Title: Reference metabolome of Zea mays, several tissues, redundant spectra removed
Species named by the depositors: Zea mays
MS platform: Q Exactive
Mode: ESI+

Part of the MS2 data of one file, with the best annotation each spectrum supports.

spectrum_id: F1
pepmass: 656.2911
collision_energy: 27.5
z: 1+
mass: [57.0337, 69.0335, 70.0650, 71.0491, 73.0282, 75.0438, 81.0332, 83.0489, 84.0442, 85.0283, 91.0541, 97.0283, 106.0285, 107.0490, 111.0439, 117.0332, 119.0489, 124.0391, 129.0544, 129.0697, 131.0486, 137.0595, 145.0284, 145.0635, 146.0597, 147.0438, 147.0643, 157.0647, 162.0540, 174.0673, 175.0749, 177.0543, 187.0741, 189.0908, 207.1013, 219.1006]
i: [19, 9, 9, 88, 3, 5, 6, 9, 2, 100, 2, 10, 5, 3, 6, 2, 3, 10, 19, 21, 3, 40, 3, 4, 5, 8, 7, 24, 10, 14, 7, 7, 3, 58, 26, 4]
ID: C31H46NO14+; most likely C31H42O14 as [M+NH4]+. No structure assigned. Confidence 0.95.
Fragment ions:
  57.0337 C3H5O+
  69.0335 C4H5O+
  71.0491 C4H7O+
  75.0438 C3H7O2+
  81.0332 C5H5O+
  83.0489 C5H7O+
  85.0283 C4H5O2+
  97.0283 C5H5O2+
  111.0439 C6H7O2+
  129.0544 C6H9O3+
  129.0697 C10H9+
  137.0595 C8H9O2+
  147.0438 C9H7O2+
  147.0643 C6H11O4+
  157.0647 C11H9O+
  162.0540 C9H8NO2+
  174.0673 C11H10O2+•
  175.0749 C11H11O2+
  177.0543 C10H9O3+
  189.0908 C12H13O2+
  207.1013 C12H15O3+
  219.1006 C13H15O3+

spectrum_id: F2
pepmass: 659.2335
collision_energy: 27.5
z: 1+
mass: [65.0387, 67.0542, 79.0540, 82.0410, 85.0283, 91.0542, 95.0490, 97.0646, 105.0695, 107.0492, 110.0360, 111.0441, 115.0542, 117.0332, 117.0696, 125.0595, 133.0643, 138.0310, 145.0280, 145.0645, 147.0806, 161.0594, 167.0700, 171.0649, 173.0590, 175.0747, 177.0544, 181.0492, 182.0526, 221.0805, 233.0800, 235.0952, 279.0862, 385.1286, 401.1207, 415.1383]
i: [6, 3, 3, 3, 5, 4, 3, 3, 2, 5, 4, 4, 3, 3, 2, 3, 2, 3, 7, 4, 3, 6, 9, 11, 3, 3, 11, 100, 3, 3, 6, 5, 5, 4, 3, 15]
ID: C33H39O14+; most likely C33H38O14 as [M+H]+. No structure assigned. Confidence 0.93.
Fragment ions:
  65.0387 C5H5+
  85.0283 C4H5O2+
  107.0492 C7H7O+
  145.0280 C9H5O2+
  161.0594 C10H9O2+
  167.0700 C9H11O3+
  171.0649 C8H11O4+
  177.0544 C10H9O3+
  181.0492 C9H9O4+
  233.0800 C13H13O4+
  235.0952 C13H15O4+
  279.0862 C14H15O6+
  415.1383 C22H23O8+

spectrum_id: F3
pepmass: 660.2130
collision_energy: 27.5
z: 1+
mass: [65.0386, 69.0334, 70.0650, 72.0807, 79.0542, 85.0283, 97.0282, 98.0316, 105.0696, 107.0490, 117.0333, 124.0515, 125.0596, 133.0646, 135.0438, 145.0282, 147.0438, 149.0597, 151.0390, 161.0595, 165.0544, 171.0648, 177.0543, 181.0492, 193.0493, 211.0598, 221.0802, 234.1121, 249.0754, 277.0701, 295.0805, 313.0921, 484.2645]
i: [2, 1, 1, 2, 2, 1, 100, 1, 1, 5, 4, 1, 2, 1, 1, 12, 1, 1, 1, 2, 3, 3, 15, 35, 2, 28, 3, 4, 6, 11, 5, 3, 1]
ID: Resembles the [M+NH4]+ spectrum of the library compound (COc1cc(C(=O)OCC2(O)COC(OCC3OC(Oc4c(OC)cc(CO)cc4OC)C(O)C(O)C3O)C2O)cc(OC)c1O, m/z 676.2447); the precursor differs by -CH4. Formula C28H34O17, [M+NH4]+. The link is tentative.
Fragment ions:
  65.0386 C5H5+
  79.0542 C6H7+
  85.0283 C4H5O2+
  97.0282 C5H5O2+
  105.0696 C8H9+
  107.0490 C7H7O+
  117.0333 C8H5O+
  125.0596 C7H9O2+
  133.0646 C9H9O+
  145.0282 C9H5O2+
  161.0595 C10H9O2+
  165.0544 C9H9O3+
  171.0648 C8H11O4+
  181.0492 C9H9O4+
  193.0493 C10H9O4+
  211.0598 C10H11O5+
  221.0802 C12H13O4+
  249.0754 C13H13O5+

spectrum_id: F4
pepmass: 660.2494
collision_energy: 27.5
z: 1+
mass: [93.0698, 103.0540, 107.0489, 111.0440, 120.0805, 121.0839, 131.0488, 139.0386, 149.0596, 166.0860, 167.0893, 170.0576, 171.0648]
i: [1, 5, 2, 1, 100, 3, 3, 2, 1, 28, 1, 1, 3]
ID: Formula only (level 4): ion C29H42NO16+; adduct uncertain.
Fragment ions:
  103.0540 C8H7+
  166.0860 C9H12NO2+

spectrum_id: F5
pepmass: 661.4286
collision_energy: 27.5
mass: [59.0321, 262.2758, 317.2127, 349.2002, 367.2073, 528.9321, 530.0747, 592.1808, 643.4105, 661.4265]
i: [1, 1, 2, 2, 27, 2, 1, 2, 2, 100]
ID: Unassigned.

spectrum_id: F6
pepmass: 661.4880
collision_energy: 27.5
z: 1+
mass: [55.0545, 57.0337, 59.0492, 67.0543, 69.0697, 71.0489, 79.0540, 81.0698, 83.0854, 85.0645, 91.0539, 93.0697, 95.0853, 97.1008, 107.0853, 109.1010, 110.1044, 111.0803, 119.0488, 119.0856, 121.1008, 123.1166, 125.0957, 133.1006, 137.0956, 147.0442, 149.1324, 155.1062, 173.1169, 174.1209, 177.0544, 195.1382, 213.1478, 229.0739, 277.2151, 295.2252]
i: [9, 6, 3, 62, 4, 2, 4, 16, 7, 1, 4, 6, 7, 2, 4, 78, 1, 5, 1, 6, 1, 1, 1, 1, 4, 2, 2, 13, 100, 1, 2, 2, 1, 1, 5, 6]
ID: The ion is C36H69O10+. Confidence 0.92.
Fragment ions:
  55.0545 C4H7+
  57.0337 C3H5O+
  67.0543 C5H7+
  69.0697 C5H9+
  79.0540 C6H7+
  81.0698 C6H9+
  83.0854 C6H11+
  91.0539 C7H7+
  93.0697 C7H9+
  95.0853 C7H11+
  109.1010 C8H13+
  111.0803 C7H11O+
  119.0856 C9H11+
  137.0956 C9H13O+
  155.1062 C9H15O2+
  173.1169 C9H17O3+
  277.2151 C18H29O2+

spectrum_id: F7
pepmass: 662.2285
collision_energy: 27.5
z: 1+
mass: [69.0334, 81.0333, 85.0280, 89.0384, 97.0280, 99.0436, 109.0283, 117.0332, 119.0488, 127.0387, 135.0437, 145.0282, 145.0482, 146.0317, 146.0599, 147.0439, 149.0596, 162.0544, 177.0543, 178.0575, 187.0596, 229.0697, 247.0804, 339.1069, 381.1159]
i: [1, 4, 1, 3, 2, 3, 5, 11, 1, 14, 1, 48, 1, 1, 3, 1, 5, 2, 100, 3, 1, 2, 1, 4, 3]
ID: C28H40NO17+; most likely C28H36O17 as [M+NH4]+. No structure assigned. Likely class: Carboxylic acids and derivatives. Confidence 0.97.
Fragment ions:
  109.0283 C6H5O2+
  117.0332 C8H5O+
  127.0387 C6H7O3+
  145.0282 C9H5O2+
  149.0596 C9H9O2+
  177.0543 C10H9O3+
  339.1069 C16H19O8+

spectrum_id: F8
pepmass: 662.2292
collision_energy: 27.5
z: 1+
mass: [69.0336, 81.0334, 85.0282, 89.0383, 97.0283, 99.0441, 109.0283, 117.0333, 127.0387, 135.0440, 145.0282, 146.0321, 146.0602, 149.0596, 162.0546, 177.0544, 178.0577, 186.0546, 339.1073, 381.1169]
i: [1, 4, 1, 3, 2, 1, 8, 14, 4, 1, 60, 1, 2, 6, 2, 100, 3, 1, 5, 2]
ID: C28H40NO17+; most likely C28H36O17 as [M+NH4]+. No structure assigned. Likely class: Carboxylic acids and derivatives. Confidence 0.97.
Fragment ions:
  109.0283 C6H5O2+
  117.0333 C8H5O+
  127.0387 C6H7O3+
  145.0282 C9H5O2+
  149.0596 C9H9O2+
  177.0544 C10H9O3+
  339.1073 C16H19O8+

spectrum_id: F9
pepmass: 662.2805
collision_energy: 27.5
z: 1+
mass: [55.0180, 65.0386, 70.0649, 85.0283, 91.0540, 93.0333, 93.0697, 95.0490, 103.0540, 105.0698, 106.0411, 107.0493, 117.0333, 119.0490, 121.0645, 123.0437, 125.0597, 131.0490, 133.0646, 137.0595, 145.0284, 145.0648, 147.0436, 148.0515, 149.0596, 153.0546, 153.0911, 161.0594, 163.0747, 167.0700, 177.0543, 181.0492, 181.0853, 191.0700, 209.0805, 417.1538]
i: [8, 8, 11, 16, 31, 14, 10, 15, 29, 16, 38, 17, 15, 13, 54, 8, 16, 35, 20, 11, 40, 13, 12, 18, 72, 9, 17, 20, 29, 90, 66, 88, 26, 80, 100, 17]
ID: C33H44NO13+; most likely C33H40O13 as [M+NH4]+. No structure assigned. Confidence 0.95.
Fragment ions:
  55.0180 C3H3O+
  65.0386 C5H5+
  85.0283 C4H5O2+
  91.0540 C7H7+
  93.0333 C6H5O+
  93.0697 C7H9+
  95.0490 C6H7O+
  103.0540 C8H7+
  105.0698 C8H9+
  106.0411 C7H6O+•
  107.0493 C7H7O+
  117.0333 C8H5O+
  119.0490 C8H7O+
  121.0645 C8H9O+
  123.0437 C7H7O2+
  125.0597 C7H9O2+
  131.0490 C9H7O+
  133.0646 C9H9O+
  137.0595 C8H9O2+
  145.0284 C9H5O2+
  145.0648 C10H9O+
  147.0436 C9H7O2+
  148.0515 C9H8O2+•
  149.0596 C9H9O2+
  153.0546 C8H9O3+
  153.0911 C9H13O2+
  161.0594 C10H9O2+
  163.0747 C10H11O2+
  167.0700 C9H11O3+
  177.0543 C10H9O3+
  181.0492 C9H9O4+
  181.0853 C10H13O3+
  191.0700 C11H11O3+
  209.0805 C11H13O4+
  417.1538 C22H25O8+

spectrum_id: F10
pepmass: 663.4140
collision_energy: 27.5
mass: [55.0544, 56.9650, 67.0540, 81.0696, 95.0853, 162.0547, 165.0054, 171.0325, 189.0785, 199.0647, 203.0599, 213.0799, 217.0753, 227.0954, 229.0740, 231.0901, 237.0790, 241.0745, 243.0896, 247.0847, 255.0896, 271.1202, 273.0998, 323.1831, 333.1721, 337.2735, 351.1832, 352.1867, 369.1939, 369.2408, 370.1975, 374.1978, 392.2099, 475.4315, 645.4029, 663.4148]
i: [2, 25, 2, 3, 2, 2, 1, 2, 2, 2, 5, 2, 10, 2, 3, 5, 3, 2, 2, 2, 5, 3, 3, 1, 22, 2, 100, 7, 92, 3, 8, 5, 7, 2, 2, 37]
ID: No confident match or formula.

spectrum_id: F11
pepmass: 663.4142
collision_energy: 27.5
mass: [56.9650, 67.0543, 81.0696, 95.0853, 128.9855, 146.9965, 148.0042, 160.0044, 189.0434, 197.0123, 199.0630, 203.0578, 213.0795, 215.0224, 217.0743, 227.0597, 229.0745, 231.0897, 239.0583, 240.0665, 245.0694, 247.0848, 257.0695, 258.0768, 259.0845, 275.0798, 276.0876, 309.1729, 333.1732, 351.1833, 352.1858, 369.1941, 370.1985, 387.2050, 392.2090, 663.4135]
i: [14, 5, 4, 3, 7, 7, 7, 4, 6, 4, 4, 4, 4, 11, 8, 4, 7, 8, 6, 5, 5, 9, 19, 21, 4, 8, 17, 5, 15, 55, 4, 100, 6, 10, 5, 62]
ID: No annotation.

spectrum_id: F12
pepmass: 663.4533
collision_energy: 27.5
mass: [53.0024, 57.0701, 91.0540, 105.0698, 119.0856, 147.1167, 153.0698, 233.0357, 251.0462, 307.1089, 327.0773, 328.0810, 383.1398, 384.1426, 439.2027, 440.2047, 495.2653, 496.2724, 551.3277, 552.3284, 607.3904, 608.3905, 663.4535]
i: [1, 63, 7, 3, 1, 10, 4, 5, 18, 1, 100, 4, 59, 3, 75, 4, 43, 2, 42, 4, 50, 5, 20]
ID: Unassigned.

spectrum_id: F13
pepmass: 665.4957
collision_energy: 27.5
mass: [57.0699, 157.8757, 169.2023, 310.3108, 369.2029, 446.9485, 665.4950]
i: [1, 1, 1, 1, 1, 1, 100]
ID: Unassigned.

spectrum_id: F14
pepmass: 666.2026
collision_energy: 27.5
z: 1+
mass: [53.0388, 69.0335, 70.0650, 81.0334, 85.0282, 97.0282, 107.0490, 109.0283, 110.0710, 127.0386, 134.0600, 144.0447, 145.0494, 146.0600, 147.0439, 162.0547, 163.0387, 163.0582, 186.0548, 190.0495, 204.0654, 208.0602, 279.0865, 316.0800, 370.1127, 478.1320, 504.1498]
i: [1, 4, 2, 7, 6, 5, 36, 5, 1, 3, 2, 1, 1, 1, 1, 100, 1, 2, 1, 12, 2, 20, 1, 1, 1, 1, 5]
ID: Formula only (level 4): ion C30H36NO16+; adduct uncertain.
Fragment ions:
  69.0335 C4H5O+
  81.0334 C5H5O+
  85.0282 C4H5O2+
  97.0282 C5H5O2+
  107.0490 C7H7O+
  109.0283 C6H5O2+
  162.0547 C9H8NO2+
  190.0495 C10H8NO3+
  208.0602 C10H10NO4+
  504.1498 C24H26NO11+

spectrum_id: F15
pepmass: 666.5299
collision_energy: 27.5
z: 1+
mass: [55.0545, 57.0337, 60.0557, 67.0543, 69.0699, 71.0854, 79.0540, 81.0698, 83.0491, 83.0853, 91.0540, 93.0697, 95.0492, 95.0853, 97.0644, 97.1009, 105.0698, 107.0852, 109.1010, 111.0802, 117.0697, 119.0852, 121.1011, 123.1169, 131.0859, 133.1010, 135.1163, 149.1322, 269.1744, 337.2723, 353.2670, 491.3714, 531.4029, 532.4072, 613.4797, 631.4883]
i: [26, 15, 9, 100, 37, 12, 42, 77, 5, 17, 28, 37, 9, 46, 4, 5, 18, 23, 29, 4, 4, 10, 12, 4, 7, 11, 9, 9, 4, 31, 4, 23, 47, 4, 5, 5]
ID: The ion is best explained as C39H72NO7+.
Fragment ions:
  55.0545 C4H7+
  57.0337 C3H5O+
  67.0543 C5H7+
  69.0699 C5H9+
  71.0854 C5H11+
  79.0540 C6H7+
  81.0698 C6H9+
  83.0491 C5H7O+
  83.0853 C6H11+
  91.0540 C7H7+
  93.0697 C7H9+
  95.0492 C6H7O+
  95.0853 C7H11+
  97.1009 C7H13+
  105.0698 C8H9+
  107.0852 C8H11+
  109.1010 C8H13+
  117.0697 C9H9+
  119.0852 C9H11+
  121.1011 C9H13+
  123.1169 C9H15+
  131.0859 C10H11+
  133.1010 C10H13+
  135.1163 C10H15+
  149.1322 C11H17+
  269.1744 C15H25O4+
  337.2723 C21H37O3+
  353.2670 C21H37O4+
  491.3714 C30H51O5+
  613.4797 C39H65O5+ (loss of 2 H2O + NH3)

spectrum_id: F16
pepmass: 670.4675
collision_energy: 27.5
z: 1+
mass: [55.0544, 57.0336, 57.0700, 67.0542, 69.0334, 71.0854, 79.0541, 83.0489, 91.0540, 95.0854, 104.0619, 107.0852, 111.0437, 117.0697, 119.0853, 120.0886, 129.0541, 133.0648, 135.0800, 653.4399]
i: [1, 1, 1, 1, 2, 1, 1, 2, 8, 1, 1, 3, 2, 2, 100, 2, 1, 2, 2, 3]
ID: Ion formula probably C40H64NO7+. Confidence 0.77.
Fragment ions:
  91.0540 C7H7+
  119.0853 C9H11+

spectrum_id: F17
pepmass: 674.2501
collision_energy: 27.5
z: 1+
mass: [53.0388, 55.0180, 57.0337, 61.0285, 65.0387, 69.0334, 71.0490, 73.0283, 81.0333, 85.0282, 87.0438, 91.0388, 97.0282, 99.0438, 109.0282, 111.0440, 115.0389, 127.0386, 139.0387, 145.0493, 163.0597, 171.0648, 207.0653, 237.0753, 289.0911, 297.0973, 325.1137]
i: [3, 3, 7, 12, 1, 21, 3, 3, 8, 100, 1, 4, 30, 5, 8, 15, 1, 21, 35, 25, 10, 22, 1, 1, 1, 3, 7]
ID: The ion is C26H44NO19+. Confidence 1.00.
Fragment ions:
  57.0337 C3H5O+
  61.0285 C2H5O2+
  69.0334 C4H5O+
  81.0333 C5H5O+
  85.0282 C4H5O2+
  91.0388 C3H7O3+
  97.0282 C5H5O2+
  99.0438 C5H7O2+
  109.0282 C6H5O2+
  111.0440 C6H7O2+
  127.0386 C6H7O3+
  139.0387 C7H7O3+
  145.0493 C6H9O4+
  163.0597 C6H11O5+
  171.0648 C8H11O4+

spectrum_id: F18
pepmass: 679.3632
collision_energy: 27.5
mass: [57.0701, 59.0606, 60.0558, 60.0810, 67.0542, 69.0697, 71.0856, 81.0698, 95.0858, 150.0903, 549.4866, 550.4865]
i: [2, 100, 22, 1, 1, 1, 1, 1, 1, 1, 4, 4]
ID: Not annotated.
